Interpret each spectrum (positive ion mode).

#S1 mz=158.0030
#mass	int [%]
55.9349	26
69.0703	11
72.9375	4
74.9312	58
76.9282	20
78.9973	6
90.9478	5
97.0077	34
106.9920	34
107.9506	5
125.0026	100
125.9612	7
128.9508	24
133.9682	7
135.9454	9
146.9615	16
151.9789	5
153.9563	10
Unknown. Retention time: 3.2 min.

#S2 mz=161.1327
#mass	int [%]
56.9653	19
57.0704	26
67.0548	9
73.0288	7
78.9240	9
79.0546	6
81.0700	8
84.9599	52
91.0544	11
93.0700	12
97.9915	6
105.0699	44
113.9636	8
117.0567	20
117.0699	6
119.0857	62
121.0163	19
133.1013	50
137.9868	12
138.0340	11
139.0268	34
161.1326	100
Composition C12H17+; not identified further. (p = 0.98). Retention time: 3.0 min.
Assigned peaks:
  57.0704 C4H9+ loss of C8H8
  67.0548 C5H7+ loss of C7H10
  79.0546 C6H7+ loss of C6H10
  81.0700 C6H9+ loss of C6H8
  91.0544 C7H7+ loss of C5H10
  93.0700 C7H9+ loss of C5H8
  105.0699 C8H9+ loss of C4H8
  117.0699 C9H9+ loss of C3H8
  119.0857 C9H11+ loss of C3H6
  133.1013 C10H13+ loss of C2H4
  161.1326 C12H17+ (precursor)

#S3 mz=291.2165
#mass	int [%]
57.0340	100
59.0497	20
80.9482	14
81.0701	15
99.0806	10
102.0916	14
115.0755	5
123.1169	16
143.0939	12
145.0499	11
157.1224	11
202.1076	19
Ion C15H31O5+, likely [M+H]+ of C15H30O5; structure open. (p = 0.90). Retention time: 3.1 min.
Ranked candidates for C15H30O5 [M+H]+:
  C=CCOCC(C)OCC(C)OCC(C)OCC(C)O 0.30
  2-[2-[2-(2-prop-2-enoxypropoxy)propoxy]propoxy]propan-1-ol, C=CCOC(C)COC(C)COC(C)COC(C)CO 0.12
  not listed 0.58
Assigned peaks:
  57.0340 C3H5O+
  59.0497 C3H7O+
  81.0701 C6H9+
  99.0806 C6H11O+ loss of C9H20O4
  115.0755 C6H11O2+ loss of C9H20O3
  123.1169 C9H15+ loss of C6H16O5
  145.0499 C6H9O4+ loss of C9H22O
  157.1224 C9H17O2+ loss of C6H14O3

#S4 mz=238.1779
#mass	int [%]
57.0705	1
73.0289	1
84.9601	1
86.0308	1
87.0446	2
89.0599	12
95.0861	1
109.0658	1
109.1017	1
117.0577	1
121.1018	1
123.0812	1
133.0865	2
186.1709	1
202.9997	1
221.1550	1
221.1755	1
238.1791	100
Composition C12H25NNaO2+; not identified further. Another ion of the same compound would help confirm this. (p = 0.98). Retention time: 2.8 min.
Assigned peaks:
  57.0705 C4H9+ loss of C8H16NNaO2
  73.0289 C3H5O2+ loss of C9H20NNa
  87.0446 C4H7O2+ loss of C8H18NNa
  95.0861 C7H11+ loss of C5H14NNaO2
  109.0658 C7H9O+ loss of C5H16NNaO
  109.1017 C8H13+ loss of C4H12NNaO2
  121.1018 C9H13+ loss of C3H12NNaO2
  123.0812 C8H11O+ loss of C4H14NNaO
  238.1791 C12H25NNaO2+ (precursor)

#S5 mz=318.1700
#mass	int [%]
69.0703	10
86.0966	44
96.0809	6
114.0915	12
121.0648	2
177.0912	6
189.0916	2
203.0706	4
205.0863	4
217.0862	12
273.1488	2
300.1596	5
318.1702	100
Composition C18H24NO4+; not identified further. (p = 0.99). Retention time: 3.2 min.
Assigned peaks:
  69.0703 C5H9+
  86.0966 C5H12N+
  96.0809 C6H10N+
  114.0915 C6H12NO+
  121.0648 C8H9O+ loss of C10H15NO3
  177.0912 C11H13O2+ loss of C7H11NO2
  189.0916 C12H13O2+ loss of C6H11NO2
  203.0706 C12H11O3+ loss of C6H13NO
  205.0863 C12H13O3+ loss of C6H11NO
  217.0862 C13H13O3+ loss of C5H11NO
  273.1488 C17H21O3+ loss of CH3NO
  300.1596 C18H22NO3+ loss of H2O
  318.1702 C18H24NO4+ (precursor)

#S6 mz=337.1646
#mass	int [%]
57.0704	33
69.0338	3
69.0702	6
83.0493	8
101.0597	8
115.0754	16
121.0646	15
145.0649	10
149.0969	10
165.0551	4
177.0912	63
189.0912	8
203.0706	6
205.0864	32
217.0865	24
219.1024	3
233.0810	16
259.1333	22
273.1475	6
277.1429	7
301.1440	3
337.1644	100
Ion C18H25O6+, likely [M+H]+ of C18H24O6; structure open. (p = 0.86). Retention time: 3.2 min.
Assigned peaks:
  57.0704 C4H9+
  69.0338 C4H5O+
  69.0702 C5H9+
  83.0493 C5H7O+
  101.0597 C5H9O2+
  115.0754 C6H11O2+
  121.0646 C8H9O+
  145.0649 C10H9O+ loss of C8H16O5
  149.0969 C10H13O+ loss of C8H12O5
  165.0551 C9H9O3+ loss of C9H16O3
  177.0912 C11H13O2+ loss of C7H12O4
  189.0912 C12H13O2+ loss of C6H12O4
  203.0706 C12H11O3+ loss of C6H14O3
  205.0864 C12H13O3+ loss of C6H12O3
  217.0865 C13H13O3+ loss of C5H12O3
  219.1024 C13H15O3+ loss of C5H10O3
  233.0810 C13H13O4+ loss of C5H12O2
  259.1333 C16H19O3+ loss of C2H6O3
  277.1429 C16H21O4+ loss of C2H4O2
  301.1440 C18H21O4+ loss of 2 H2O
  337.1644 C18H25O6+ (precursor)

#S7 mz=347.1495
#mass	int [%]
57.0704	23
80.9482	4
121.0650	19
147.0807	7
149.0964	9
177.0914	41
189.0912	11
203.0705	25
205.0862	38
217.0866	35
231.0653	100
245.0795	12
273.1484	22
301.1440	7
Composition C19H23O6+; not identified further. (p = 0.97). Retention time: 3.1 min.
Assigned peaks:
  57.0704 C4H9+
  121.0650 C8H9O+
  147.0807 C10H11O+
  149.0964 C10H13O+ loss of C9H10O5
  177.0914 C11H13O2+ loss of C8H10O4
  189.0912 C12H13O2+ loss of C7H10O4
  203.0705 C12H11O3+ loss of C7H12O3
  205.0862 C12H13O3+ loss of C7H10O3
  217.0866 C13H13O3+ loss of C6H10O3
  231.0653 C13H11O4+ loss of C6H12O2
  273.1484 C17H21O3+ loss of C2H2O3
  301.1440 C18H21O4+ loss of CH2O2

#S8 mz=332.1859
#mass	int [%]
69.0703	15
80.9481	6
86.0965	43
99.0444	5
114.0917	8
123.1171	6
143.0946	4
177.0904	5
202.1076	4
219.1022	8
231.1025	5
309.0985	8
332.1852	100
Tentative composition C19H26NO4+. (p = 0.81). Retention time: 3.2 min.
Assigned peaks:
  69.0703 C5H9+
  86.0965 C5H12N+
  99.0444 C5H7O2+
  114.0917 C6H12NO+
  123.1171 C9H15+
  177.0904 C11H13O2+ loss of C8H13NO2
  202.1076 C9H16NO4+ loss of C10H10
  219.1022 C13H15O3+ loss of C6H11NO
  231.1025 C14H15O3+ loss of C5H11NO
  332.1852 C19H26NO4+ (precursor)

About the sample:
Source given for the study: environmental samples
MS platform: Q Exactive
Preparation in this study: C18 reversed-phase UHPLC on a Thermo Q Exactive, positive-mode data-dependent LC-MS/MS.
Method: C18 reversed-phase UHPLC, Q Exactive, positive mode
Data set: EMP 500 Metabolomics
Tags: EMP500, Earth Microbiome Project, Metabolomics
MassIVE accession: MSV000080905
